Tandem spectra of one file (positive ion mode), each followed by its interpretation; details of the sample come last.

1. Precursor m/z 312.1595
[103.055:9] (C8H7+) / [112.076:8] (C6H10NO+) / [131.049:28] (C9H7O+ loss of C10H15NO2) / [138.091:6] (C8H12NO+ loss of C11H10O2) / [141.070:71] (C11H9+ loss of C8H13NO3) / [142.073:8] / [149.059:3] / [159.044:4] / [161.060:8] (C10H9O2+ loss of C9H13NO) / [169.065:100] (C12H9O+ loss of C7H13NO2) / [170.068:12] / [197.060:24] (C13H9O2+ loss of C6H13NO) / [199.075:21] (C13H11O2+ loss of C6H11NO) / [200.079:3] / [227.071:54] (C14H11O3+ loss of C5H11N) / [228.074:6] / [312.159:4] (C19H22NO3+ (precursor))
The ion is C19H22NO3+. Eluted at 6.5 min.

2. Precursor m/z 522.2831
[81.070:3] / [95.086:6] (C7H11+) / [109.101:4] / [133.101:3] / [173.023:4] / [184.072:4] / [335.260:12] / [337.274:100] (C21H37O3+ loss of C3H8NO6P) / [338.279:19] / [350.273:4]
The ion is C24H45NO9P+. Likely class: Glycerophospholipids. Eluted at 6.6 min.

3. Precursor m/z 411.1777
[176.044:4] / [201.055:6] (C12H9O3+) / [203.067:5] / [216.076:100] (C11H13NaO3+•) / [217.082:7] / [234.087:4] / [411.178:36] (C22H28NaO6+ (precursor))
Likely formula C22H28O6 ([M+Na]+, ion C22H28NaO6+). Eluted at 6.6 min.
Ranked candidates for C22H28O6 [M+Na]+: C=CCc1cc(OC)c(OC(C)C(O)c2ccc(OC)c(OC)c2)c(OC)c1 30%; C=CCc1cc(OC)c(OC(C)C(OC)c2ccc(O)c(OC)c2)c(OC)c1 19%; not listed 51%

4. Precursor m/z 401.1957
[105.070:6] (C8H9+) / [118.041:13] (C8H6O+•) / [124.053:8] / [133.064:31] (C9H9O+) / [134.069:5] / [135.080:4] / [137.058:5] / [150.065:11] / [151.073:5] / [161.061:8] / [165.091:25] (C10H13O2+) / [169.089:4] / [193.086:100] (C11H13O3+ from *Oc1c(OC)cc(CC=C)cc1OC) / [194.090:8] / [208.109:22] (C12H16O3+•) / [254.152:5] / [266.156:5] / [353.163:3]
Putatively 2-(4-Allyl-2,6-dimethoxyphenoxy)-1-(3,4,5-trimethoxyphenyl)-1-propanol (C23H30O7, [M+H-H2O]+): C=CCc1cc(OC)c(OC(C)C(O)c2cc(OC)c(OC)c(OC)c2)c(OC)c1. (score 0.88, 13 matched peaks). Eluted at 6.7 min.

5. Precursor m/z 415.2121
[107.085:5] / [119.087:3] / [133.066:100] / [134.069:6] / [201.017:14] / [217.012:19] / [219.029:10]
No confident match or formula. Eluted at 6.9 min.

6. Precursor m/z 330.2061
[98.061:5] (C5H8NO+) / [105.036:5] / [135.044:100] (C8H7O2+ loss of C12H21NO) / [136.048:7] / [149.059:13] (C9H9O2+ loss of C11H19NO) / [208.170:7] (C13H22NO+ loss of C7H6O2) / [330.206:14] (C20H28NO3+ (precursor))
The ion is C20H28NO3+. Eluted at 6.9 min.

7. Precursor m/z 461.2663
[81.070:4] (C6H9+) / [93.070:5] (C7H9+) / [95.086:8] (C7H11+) / [98.985:9] (H4O4P+) / [107.086:5] (C8H11+) / [109.102:6] (C8H13+) / [121.101:8] (C9H13+) / [123.116:3] / [127.015:13] (C2H8O4P+) / [135.117:6] (C10H15+) / [147.117:4] / [149.132:4] / [155.010:7] (C3H8O5P+) / [183.042:6] (C5H12O5P+) / [201.052:6] (C5H14O6P+) / [261.220:5] / [335.258:100] (C21H35O3+ loss of C2H7O4P) / [336.262:27]
Likely formula C23H41O7P ([M+H]+, ion C23H42O7P+). Eluted at 7.0 min.
Ranked candidates for C23H41O7P [M+H]+: CCC=CCC=CCC=CCCCCCCCC(=O)OCC(O)COP(=O)(O)OCC 44%; CCC=CCC=CCC=CCCCCCCCC(=O)OC(CO)COP(=O)(O)OCC (in silico) 4%; not listed 52%

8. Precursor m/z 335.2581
[79.055:47] (C6H7+) / [81.070:73] (C6H9+) / [91.054:32] (C7H7+) / [93.070:81] (C7H9+) / [95.086:91] (C7H11+) / [105.071:24] (C8H9+) / [107.086:58] (C8H11+) / [109.102:47] (C8H13+) / [119.086:29] (C9H11+) / [121.101:49] (C9H13+) / [123.117:24] (C9H15+) / [131.085:19] (C10H11+) / [133.102:21] (C10H13+) / [135.117:48] (C10H15+) / [145.101:28] (C11H13+ loss of C10H22O3) / [149.133:25] (C11H17+ loss of C10H18O3) / [261.222:24] (C18H29O+ loss of C3H6O2) / [335.258:100] (C21H35O3+ (precursor))
The ion is C21H35O3+. Possibly an in-source product of scan 7. Eluted at 7.0 min.

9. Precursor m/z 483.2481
[81.071:7] (C6H9+) / [93.071:6] (C7H9+) / [95.087:11] (C7H11+) / [109.101:5] (C8H13+) / [121.101:9] (C9H13+) / [135.117:5] (C10H15+) / [148.997:100] (C2H7NaO4P+) / [167.007:6] / [218.994:10] / [223.033:7] / [257.010:5] / [261.222:5] (C18H29O+) / [317.180:5] / [335.190:10] / [335.259:71] (C21H35O3+ loss of C2H6NaO4P) / [336.262:20] / [357.241:6] / [483.248:34] (C23H41NaO7P+ (precursor))
Likely formula C23H41O7P ([M+Na]+, ion C23H41NaO7P+). Eluted at 7.0 min.
Ranked candidates for C23H41O7P [M+Na]+: CCC=CCC=CCC=CCCCCCCCC(=O)OCC(O)COP(=O)(O)OCC 43%; CCC=CCC=CCC=CCCCCCCCC(=O)OC(CO)COP(=O)(O)OCC (in silico) 3%; not listed 54%

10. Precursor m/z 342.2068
[86.098:5] / [98.096:6] (C6H12N+) / [103.055:4] / [112.076:9] (C6H10NO+ from *C(=O)N1CCCCC1) / [124.112:5] (C8H14N+) / [131.050:10] (C9H7O+) / [135.043:100] (C8H7O2+) / [135.081:3] / [136.046:7] / [138.092:7] (C8H12NO+ from *C=CC(=O)N1CCCCC1) / [159.081:3] (C11H11O+ loss of C10H17NO2) / [161.061:10] / [173.061:3] (C11H9O2+ loss of C10H19NO) / [189.089:3] / [199.112:5] (C14H15O+ loss of C7H13NO2) / [229.122:10] (C15H17O2+ from *C=CCCCCC=Cc1ccc2c(c1)OCO2) / [230.125:4] / [342.206:46] (C21H28NO3+ (precursor))
Neutral formula C21H27NO3 ([M+H]+); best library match Pipernonaline, SMILES O=C(C=CCCCCC=Cc1ccc2c(c1)OCO2)N1CCCCC1. Eluted at 7.2 min.

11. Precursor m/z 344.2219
[86.097:6] (C5H12N+ from *N1CCCCC1) / [112.075:12] (C6H10NO+ from *C(=O)N1CCCCC1) / [135.044:100] (C8H7O2+) / [136.048:6] / [222.187:7] / [344.221:35] (C21H30NO3+ (precursor))
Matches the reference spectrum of Piperolein B. Formula C21H29NO3, ion [M+H]+, structure O=C(CCCCCCC=Cc1ccc2c(c1)OCO2)N1CCCCC1. Eluted at 7.4 min.

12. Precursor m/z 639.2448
[465.193:9] (C28H25N4O3+ loss of C7H10O5) / [479.213:7] / [480.216:14] / [506.195:8] / [508.246:6] (C31H32N4O3+•) / [517.222:15] / [518.225:7] / [535.232:24] / [536.248:9] / [552.237:44] / [553.238:19] / [561.212:9] (C33H29N4O5+ loss of C2H6O3) / [579.223:36] (C33H31N4O6+ loss of C2H4O2) / [580.227:22] / [581.233:8] / [621.233:25] (C35H33N4O7+ loss of H2O) / [622.238:10] / [639.245:100] (C35H35N4O8+ (precursor))
Likely formula C35H34N4O8 ([M+H]+, ion C35H35N4O8+). Eluted at 7.9 min.

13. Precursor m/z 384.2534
[103.054:3] (C8H7+) / [123.043:3] / [131.049:19] (C9H7O+) / [135.015:3] / [135.044:100] (C8H7O2+) / [136.049:7] / [149.062:4] / [157.064:4] (C11H9O+) / [161.059:11] (C10H9O2+) / [173.058:4] / [175.078:5] / [283.167:5] / [311.163:4] (C20H23O3+ loss of C4H11N) / [384.254:20] (C24H34NO3+ (precursor))
Putatively guineensine (C24H33NO3, [M+H]+): CC(C)CNC(=O)C=CC=CCCCCCCC=Cc1ccc2c(c1)OCO2 The spectrum does not place double bonds or branches. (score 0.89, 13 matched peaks). Eluted at 8.0 min.

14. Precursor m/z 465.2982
[95.085:5] (C7H11+) / [98.984:23] (H4O4P+) / [109.100:6] / [111.118:6] / [121.101:4] / [127.017:25] / [135.117:5] (C10H15+) / [149.134:4] / [155.010:49] (C3H8O5P+) / [183.042:49] (C5H12O5P+) / [184.048:4] / [201.054:11] / [337.273:16] (C21H37O3+ loss of C2H9O4P) / [339.290:100] (C21H39O3+ loss of C2H7O4P) / [340.294:24] / [341.298:3] / [462.268:4] / [463.293:5]
Likely formula C23H45O7P ([M+H]+, ion C23H46O7P+). Eluted at 8.1 min.
Ranked candidates for C23H45O7P [M+H]+: CCCCCCCCC=CCCCCCCCC(=O)OCC(O)COP(=O)(O)OCC 48%; CCCCCCCCC=CCCCCCCCC(=O)OCC(O)COP(=O)(OC)OC 19%; not listed 33%

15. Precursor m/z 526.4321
[89.060:51] / [133.086:100] / [177.112:41] / [221.129:8] / [283.179:9] / [327.201:63] (C14H31O8+ loss of C13H29N)
Likely formula C27H56O8 ([M+NH4]+, ion C27H60NO8+). Eluted at 8.2 min.
Ranked candidates for C27H56O8 [M+NH4]+: CCCCCCCCCCCCCOCCOCCOCCOCCOCCOCCOCCO 19%; CCCCCCCCCCCC(C)OCCOCCOCCOCCOCCOCCOCCO (in silico) 10%; not listed 71%

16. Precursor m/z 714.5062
[97.103:7] / [121.101:9] (C9H13+) / [148.997:55] / [261.223:10] / [280.264:50] (C18H34NO+) / [304.263:15] (C20H34NO+) / [306.280:53] (C20H36NO+) / [307.286:17] / [308.285:7] / [311.259:33] (C19H35O3+) / [312.261:9] / [337.274:27] (C21H37O3+) / [571.470:100] (C37H63O4+ loss of C2H10NO4P) / [572.478:48] (C33H67NO4P+ loss of C6H6O4) / [573.492:45] / [574.492:28] / [593.451:39] / [711.430:12]
PE 34:3, C39H72NO8P, [M+H]+; phosphatidylethanolamine by its class-specific fragments. Eluted at 8.3 min.

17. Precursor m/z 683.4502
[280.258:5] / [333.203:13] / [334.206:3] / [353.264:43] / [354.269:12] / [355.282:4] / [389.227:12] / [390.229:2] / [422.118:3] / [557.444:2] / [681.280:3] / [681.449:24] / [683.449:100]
Not annotated. Eluted at 8.5 min.

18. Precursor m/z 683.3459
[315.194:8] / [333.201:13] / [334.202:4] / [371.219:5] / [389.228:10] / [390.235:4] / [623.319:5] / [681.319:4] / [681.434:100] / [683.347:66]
Not annotated. Eluted at 8.6 min.

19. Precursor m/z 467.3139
[85.105:4] / [95.086:4] / [98.986:20] / [127.016:25] (C2H8O4P+) / [155.011:47] (C3H8O5P+) / [156.021:4] / [183.042:41] (C5H12O5P+) / [201.050:9] / [341.306:100] (C21H41O3+ loss of C2H7O4P) / [342.307:23] / [343.317:3]
Likely formula C23H47O7P ([M+H]+, ion C23H48O7P+). Eluted at 8.7 min.
Ranked candidates for C23H47O7P [M+H]+: CCCCCCCCCCCCCCCCCC(=O)OCC(O)COP(=O)(O)OCC (in silico) 20%; not listed 80%

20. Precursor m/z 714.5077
[93.070:8] (C7H9+) / [148.996:40] / [280.261:40] / [281.269:11] / [282.279:70] (C18H36NO+) / [283.283:14] / [304.258:12] / [306.279:70] (C20H36NO+) / [307.280:11] / [311.259:20] (C19H35O3+) / [335.257:24] / [571.471:100] (C37H63O4+ loss of C2H10NO4P) / [572.476:41] / [573.489:44] (C37H65O4+ loss of C2H8NO4P) / [574.491:19] / [575.504:14] (C37H67O4+ loss of C2H6NO4P) / [593.455:38] (C32H66O7P+ loss of C7H7NO) / [599.507:10]
Fragments are those of a phosphatidylethanolamine. Mass fits PE 34:3, C39H72NO8P, as [M+H]+. Eluted at 8.8 min.

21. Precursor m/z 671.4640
[95.087:7] / [109.101:6] (C8H13+) / [121.100:7] (C9H13+) / [135.115:8] / [149.131:7] / [155.011:9] (C3H8O5P+) / [239.238:9] (C16H31O+) / [243.209:5] / [261.220:23] (C18H29O+) / [313.275:20] / [317.250:10] / [335.256:6] / [545.456:12] (C35H61O4+ loss of C2H7O4P) / [571.470:6] (C37H63O4+ loss of H5O4P) / [573.487:100] (C37H65O4+ loss of H3PO4) / [574.492:53] / [575.500:13] / [613.243:7]
Likely formula C37H67O8P ([M+H]+, ion C37H68O8P+). Eluted at 8.9 min.

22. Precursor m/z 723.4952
[95.086:5] (C7H11+) / [109.103:5] / [121.101:11] (C9H13+) / [123.115:7] / [135.117:8] (C10H15+) / [147.118:5] / [148.997:16] / [183.041:11] (C5H12O5P+) / [261.222:11] (C18H29O+) / [263.238:7] (C18H31O+) / [335.259:12] (C21H35O3+) / [337.272:9] / [594.456:11] / [595.471:14] / [597.488:100] / [598.492:50] / [599.498:8] / [720.463:12]
Likely formula C41H71O8P ([M+H]+, ion C41H72O8P+). Eluted at 9.0 min.
Ranked candidates for C41H71O8P [M+H]+: CCC=CCC=CCC=CCCCCCCCC(=O)OC(COC(=O)CCCCCCCC=CCC=CCCCCC)COP(=O)(O)OCC 47%; not listed 53%

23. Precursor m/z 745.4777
[148.997:100] (C2H7NaO4P+) / [167.007:9] (C2H9NaO5P+) / [306.281:6] / [307.284:7] / [308.295:8] / [309.298:10] / [465.234:7] / [467.258:6] / [571.469:6] (C35H64NaO4+ loss of C6H7O4P) / [597.485:37] (C37H66NaO4+ loss of C4H5O4P) / [598.495:17] / [599.493:7] / [617.447:5] / [619.470:75] / [620.473:31] / [621.475:8] / [743.461:6] / [745.477:79] (C41H71NaO8P+ (precursor))
Likely formula C41H71O8P ([M+Na]+, ion C41H71NaO8P+). Eluted at 9.2 min.
Ranked candidates for C41H71O8P [M+Na]+: CCC=CCC=CCC=CCCCCCCCC(=O)OC(COC(=O)CCCCCCCC=CCC=CCCCCC)COP(=O)(O)OCC 30%; not listed 70%

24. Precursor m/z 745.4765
[148.997:100] (C2H7NaO4P+) / [167.007:7] (C2H9NaO5P+) / [184.076:8] / [465.237:7] (C23H39NaO6P+) / [467.255:8] / [559.475:21] / [560.474:8] / [597.490:30] (C39H65O4+ loss of C2H6NaO4P) / [598.490:12] / [599.497:8] / [601.519:25] / [602.520:12] / [603.532:6] / [619.470:88] / [620.476:33] / [621.480:7] / [709.382:16] / [745.477:81] (C41H71NaO8P+ (precursor))
Likely formula C41H71O8P ([M+Na]+, ion C41H71NaO8P+). Eluted at 9.7 min.
Ranked candidates for C41H71O8P [M+Na]+: CCC=CCC=CCC=CCCCCCCCC(=O)OC(COC(=O)CCCCCCCC=CCC=CCCCCC)COP(=O)(O)OCC 30%; not listed 70%

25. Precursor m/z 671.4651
[107.087:5] (C8H11+) / [121.100:7] (C9H13+) / [135.118:5] (C10H15+) / [149.133:5] (C11H17+) / [155.011:5] (C3H8O5P+) / [183.041:7] (C5H12O5P+) / [219.210:4] / [237.221:11] (C16H29O+) / [239.236:5] / [261.223:10] / [311.258:9] (C19H35O3+) / [313.274:8] (C19H37O3+) / [335.257:5] (C21H35O3+) / [547.472:100] (C35H63O4+ loss of C2H5O4P) / [548.477:32] / [573.489:52] (C37H65O4+ loss of H3PO4) / [574.490:20] / [575.498:8]
Likely formula C37H67O8P ([M+H]+, ion C37H68O8P+). Eluted at 9.7 min.

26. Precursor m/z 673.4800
[95.085:4] (C7H11+) / [109.101:4] / [121.101:7] (C9H13+) / [135.117:6] (C10H15+) / [149.131:5] / [155.011:4] (C3H8O5P+) / [183.041:8] (C5H12O5P+) / [219.211:7] (C16H27+) / [237.222:12] (C16H29O+) / [261.222:8] (C18H29O+) / [311.260:12] / [313.275:5] (C19H37O3+) / [547.472:100] (C35H63O4+ loss of C2H7O4P) / [548.476:43] / [549.480:7] / [573.490:25] (C37H65O4+ loss of H5O4P) / [574.489:11] / [575.502:4] (C37H67O4+ loss of H3PO4)
CCCCCCC=CCCCCCCCC(=O)OCC(COP(=O)(O)OCC)OC(=O)CCCCCCCC=CCCCCCC or a close isomer (C37H69O8P, [M+H]+). Likely class: Glycerophospholipids. Eluted at 9.8 min.
Ranked candidates for C37H69O8P [M+H]+: CCCCCCC=CCCCCCCCC(=O)OCC(COP(=O)(O)OCC)OC(=O)CCCCCCCC=CCCCCCC 27%; CCCCCC=CCCCCCCCC(=O)OCC(COP(=O)(O)OCC)OC(=O)CCCCCCCC=CCCCCCCC 6%; CCCCCC=CCC=CCCCCCCCC(=O)OC(COC(=O)CCCCCCCCCCCCC)COP(=O)(O)OCC 5%; CCCC=CCCCCCCCC(=O)OCC(COP(=O)(O)OCC)OC(=O)CCCCCCCC=CCCCCCCCCC 4%; not listed 58%

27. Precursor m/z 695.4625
[109.103:7] / [135.117:11] (C10H15+) / [148.997:100] (C2H7NaO4P+) / [149.133:7] (C11H17+) / [167.009:9] / [237.220:10] (C14H30NaO+) / [441.238:17] (C21H39NaO6P+) / [547.471:41] / [548.475:16] / [569.452:55] / [570.458:28] / [571.470:61] (C35H64NaO4+ loss of C2H5O4P) / [572.476:25] / [573.484:21] (C35H66NaO4+ loss of C2H3O4P) / [595.471:19] / [596.475:9] / [599.503:25] (C37H68NaO4+ loss of HO4P) / [695.462:81] (C37H69NaO8P+ (precursor))
CCCCCCC=CCCCCCCCC(=O)OCC(COP(=O)(O)OCC)OC(=O)CCCCCCCC=CCCCCCC or a close isomer (C37H69O8P, [M+Na]+). Likely class: Glycerophospholipids. Eluted at 9.8 min.
Ranked candidates for C37H69O8P [M+Na]+: CCCCCCC=CCCCCCCCC(=O)OCC(COP(=O)(O)OCC)OC(=O)CCCCCCCC=CCCCCCC 22%; CCCCC=CCCCCCCCC(=O)OCC(COP(=O)(O)OCC)OC(=O)CCCCCCCC=CCCCCCCCC 8%; CCCCCC=CCCCCCCCC(=O)OCC(COP(=O)(O)OCC)OC(=O)CCCCCCCC=CCCCCCCC 7%; CCCCCCC=CCC=CCCCCCCCC(=O)OC(COC(=O)CCCCCCCCCCCC)COP(=O)(O)OCC 5%; not listed 58%

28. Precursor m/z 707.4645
[117.092:8] / [148.997:100] (C2H7NaO4P+) / [164.969:6] / [167.010:6] / [183.041:8] / [465.241:9] / [521.455:23] / [522.464:7] / [559.466:37] / [560.478:15] / [561.478:6] / [581.452:71] / [582.458:31] / [583.466:8] / [585.484:18] (C36H66NaO4+ loss of C2H3O4P) / [586.497:7] / [704.805:6] / [707.461:96] (C38H69NaO8P+ (precursor))
Likely formula C38H69O8P ([M+Na]+, ion C38H69NaO8P+). Eluted at 9.8 min.
Ranked candidates for C38H69O8P [M+Na]+: CCC=CCC=CCC=CCCCCCCCC(=O)OC(COC(=O)CCCCCCCCCCCCCC)COP(=O)(O)OCC 48%; CCC=CCC=CCC=CCCCCCCCC(=O)OCC(COP(=O)(O)OCC)OC(=O)CCCCCCCCCCCCCC (in silico) 3%; not listed 49%

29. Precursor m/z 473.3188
[249.068:26] (C13H14O3P+) / [305.131:55] (C17H22O3P+ loss of C12H24) / [306.136:12] / [361.193:100] (C21H30O3P+ loss of C8H16) / [362.195:27] / [363.194:5] / [417.256:20] (C25H38O3P+ loss of C4H8) / [418.259:5] / [473.321:4] (C29H46O3P+ (precursor))
Likely formula C29H45O3P ([M+H]+, ion C29H46O3P+). Eluted at 9.8 min.
Ranked candidates for C29H45O3P [M+H]+: CC(C)(C)c1ccc(OP(C)(=O)Oc2ccc(C(C)(C)C)cc2C(C)(C)C)c(C(C)(C)C)c1 25%; bis(2,4-ditert-butylphenyl) methyl phosphite, COP(Oc1ccc(C(C)(C)C)cc1C(C)(C)C)Oc1ccc(C(C)(C)C)cc1C(C)(C)C 14%; Cc1cc(C(C)(C)C)c(OP(O)Oc2ccc(C(C)(C)C)cc2C(C)(C)C)c(C(C)(C)C)c1 11%; not listed 50%

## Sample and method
Source given for the study: food metagenome
Instrument: maXis
Preparation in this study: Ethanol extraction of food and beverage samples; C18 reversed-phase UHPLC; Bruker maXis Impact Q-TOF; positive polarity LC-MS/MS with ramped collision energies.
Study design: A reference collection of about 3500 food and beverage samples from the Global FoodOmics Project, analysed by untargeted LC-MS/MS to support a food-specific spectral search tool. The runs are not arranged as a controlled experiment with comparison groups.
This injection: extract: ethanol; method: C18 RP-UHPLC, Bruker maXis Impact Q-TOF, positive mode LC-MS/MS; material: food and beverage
Data set: Global Foodomics dataset 3500
Tags: food
Repository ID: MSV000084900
